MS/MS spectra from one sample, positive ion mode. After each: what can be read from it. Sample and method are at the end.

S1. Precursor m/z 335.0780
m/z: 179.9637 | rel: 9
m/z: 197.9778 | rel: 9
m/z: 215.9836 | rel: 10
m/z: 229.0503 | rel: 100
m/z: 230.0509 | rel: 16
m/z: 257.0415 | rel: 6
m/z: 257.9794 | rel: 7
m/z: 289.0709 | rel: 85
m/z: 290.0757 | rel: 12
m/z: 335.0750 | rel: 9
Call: The ion is C16H15O8+. RT = 403 s.
Peaks: 229.0503: C13H9O4+ | 289.0709: C15H13O6+ (loss of CH2O2) | 335.0750: precursor

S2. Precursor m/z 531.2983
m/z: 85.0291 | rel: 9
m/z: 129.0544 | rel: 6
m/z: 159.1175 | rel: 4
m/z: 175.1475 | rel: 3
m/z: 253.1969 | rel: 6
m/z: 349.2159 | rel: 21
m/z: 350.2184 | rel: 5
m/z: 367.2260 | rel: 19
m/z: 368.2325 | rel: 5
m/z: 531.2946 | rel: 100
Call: Level 3: C30H42O8 | [M+H]+ | Proscillaridin or isomer | C1CC2(C)C(=CC1OC1OC(C)C(O)C(O)C1O)CCC1C2CCC2(C)C(c3ccc(=O)oc3)CCC12O. Compound class: Lipids and lipid-like molecules > Steroids and steroid derivatives. RT = 396 s.
Peaks: 85.0291: C4H5O2+ | 129.0544: C6H9O3+ | 159.1175: C12H15+ | 253.1969: C19H25+ | 349.2159: C24H29O2+ | 367.2260: C24H31O3+ | 531.2946: precursor

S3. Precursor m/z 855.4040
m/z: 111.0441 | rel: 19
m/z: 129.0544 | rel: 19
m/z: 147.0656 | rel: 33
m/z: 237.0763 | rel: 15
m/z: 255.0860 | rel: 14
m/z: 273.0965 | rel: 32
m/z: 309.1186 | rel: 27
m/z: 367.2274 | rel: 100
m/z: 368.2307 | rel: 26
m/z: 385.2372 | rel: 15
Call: Likely formula C42H62O18 ([M+H]+, ion C42H63O18+). Class: Steroids and steroid derivatives. RT = 398 s.
Peaks: 111.0441: C6H7O2+ | 129.0544: C6H9O3+ | 147.0656: C6H11O4+ | 237.0763: C12H13O5+ | 255.0860: C12H15O6+ | 273.0965: C12H17O7+ | 309.1186: C12H21O9+ | 367.2274: C24H31O3+ | 385.2372: C24H33O4+
Structure candidates for C42H62O18 [M+H]+, most likely first: Glucoscillaren A, CC1OC(OC2C=C3CCC4C(CCC5(C)C(c6ccc(=O)oc6)CCC45O)C3(C)CC2)C(O)C(O)C1OC1OC(CO)C(OC2OC(CO)C(O)C(O)C2O)C(O)C1O: 0.43 | CC1OC(OC2C(OC3C(O)C(CO)OC(OC4C=C5CCC6C(CCC7(C)C(c8ccc(=O)oc8)CCC67O)C5(C)CC4)C3O)OC(CO)C(O)C2O)C(O)C(O)C1O: 0.12 | CC1OC(OC2C(CO)OC(OC3C(CO)OC(OC4C=C5CCC6C(CCC7(C)C(c8ccc(=O)oc8)CCC67O)C5(C)CC4)C(O)C3O)C(O)C2O)C(O)C(O)C1O: 0.08 | something else: 0.37

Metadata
Acquired on: Maxis II HD Bruker q-TOF
Method: filtering window 9 Da
Material: NIH natural products library plate 15
Data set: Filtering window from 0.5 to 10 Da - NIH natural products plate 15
